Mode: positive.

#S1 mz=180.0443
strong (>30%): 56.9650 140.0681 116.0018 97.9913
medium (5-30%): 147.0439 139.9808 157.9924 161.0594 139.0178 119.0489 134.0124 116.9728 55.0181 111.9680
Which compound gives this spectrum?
Unknown. Retention time: 3.8 min.

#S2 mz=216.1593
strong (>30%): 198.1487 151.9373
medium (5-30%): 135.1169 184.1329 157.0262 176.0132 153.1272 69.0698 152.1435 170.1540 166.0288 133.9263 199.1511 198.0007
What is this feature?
Ion C11H22NO3+, likely [M+H]+ of C11H21NO3; structure open. Estimated probability 0.92. Retention time: 3.8 min.
Chance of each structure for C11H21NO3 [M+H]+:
11-amino-11-oxoundecanoic acid, NC(=O)CCCCCCCCCC(=O)O (in silico) (12%)
none of these (88%)
Peaks:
198.1487 C11H20NO2+ (loss of H2O)
184.1329 C10H18NO2+ (loss of CH4O)
170.1540 C10H20NO+ (loss of CH2O2)
153.1272 C10H17O+ (loss of CH5NO2)
152.1435 C10H18N+ (loss of CH2O2 + H2O)
135.1169 C10H15+ (loss of CH7NO3)
69.0698 C5H9+

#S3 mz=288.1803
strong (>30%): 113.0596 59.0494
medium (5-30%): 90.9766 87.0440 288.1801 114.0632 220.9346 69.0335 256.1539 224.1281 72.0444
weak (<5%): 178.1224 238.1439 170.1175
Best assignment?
Ion formula C14H26NO5+; adduct and structure open. Estimated probability 0.95. Retention time: 3.9 min.
Peaks:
288.1801 C14H26NO5+ (precursor)
256.1539 C13H22NO4+ (loss of CH4O)
224.1281 C12H18NO3+ (loss of C2H8O2)
178.1224 C11H16NO+
113.0596 C6H9O2+
87.0440 C4H7O2+
72.0444 C3H6NO+
69.0335 C4H5O+
59.0494 C3H7O+

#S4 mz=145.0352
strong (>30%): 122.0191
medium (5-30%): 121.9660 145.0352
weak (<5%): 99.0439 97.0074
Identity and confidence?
Unknown. Retention time: 4.0 min.

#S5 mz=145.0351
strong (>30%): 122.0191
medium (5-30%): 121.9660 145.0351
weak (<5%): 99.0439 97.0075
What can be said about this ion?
Unassigned. Retention time: 4.1 min.

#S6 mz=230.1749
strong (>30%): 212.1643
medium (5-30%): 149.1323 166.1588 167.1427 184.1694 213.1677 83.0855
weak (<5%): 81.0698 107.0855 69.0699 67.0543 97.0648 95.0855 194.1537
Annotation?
Ion C12H24NO3+, likely [M+H]+ of C12H23NO3; structure open. Likely class: Fatty Acyls. Estimated probability 0.98. Retention time: 4.2 min.
Chance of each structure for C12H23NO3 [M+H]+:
12-amino-12-oxododecanoic acid, NC(=O)CCCCCCCCCCC(=O)O (in silico) (21%)
none of these (79%)
Peaks:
212.1643 C12H22NO2+ (loss of H2O)
184.1694 C11H22NO+ (loss of CH2O2)
167.1427 C11H19O+ (loss of CH5NO2)
166.1588 C11H20N+ (loss of CH2O2 + H2O)
149.1323 C11H17+ (loss of CH7NO3)
83.0855 C6H11+
81.0698 C6H9+

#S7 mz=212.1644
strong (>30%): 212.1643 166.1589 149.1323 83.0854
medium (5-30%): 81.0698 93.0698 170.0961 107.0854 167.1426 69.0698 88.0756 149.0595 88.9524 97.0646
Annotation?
Ion formula C12H22NO2+; adduct and structure open. Estimated probability 1.00. Retention time: 4.2 min.
Peaks:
212.1643 C12H22NO2+ (precursor)
167.1426 C11H19O+ (loss of CH3NO)
166.1589 C11H20N+ (loss of CH2O2)
149.1323 C11H17+ (loss of CH5NO2)
107.0854 C8H11+
97.0646 C6H9O+
93.0698 C7H9+
88.0756 C4H10NO+
83.0854 C6H11+
81.0698 C6H9+
69.0698 C5H9+

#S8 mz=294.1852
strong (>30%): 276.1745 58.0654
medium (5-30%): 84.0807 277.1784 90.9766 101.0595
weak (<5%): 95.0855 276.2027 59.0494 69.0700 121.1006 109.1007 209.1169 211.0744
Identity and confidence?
Ion C20H24NO+, likely [M+H]+ of C20H23NO; structure open. Likely class: Dibenzocycloheptenes. Estimated probability 0.92. Retention time: 4.3 min.
Chance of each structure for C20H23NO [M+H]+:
E-10-Hydroxyamitriptyline, CN(C)CCC=C1c2ccccc2CC(O)c2ccccc21 (34%)
CN(C)CCCC1(O)C=c2ccccc2=Cc2ccccc21 (10%)
CN(C)CCCC1(O)c2ccccc2C=Cc2ccccc21 (10%)
none of these (46%)
Peaks:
276.1745 C20H22N+ (loss of H2O)
95.0855 C7H11+
84.0807 C5H10N+
69.0700 C5H9+
59.0494 C3H7O+
58.0654 C3H8N+

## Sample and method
Instrument: Q Exactive
This injection: run type: blank; method: C18 positive ESI Q Exactive Plus
Data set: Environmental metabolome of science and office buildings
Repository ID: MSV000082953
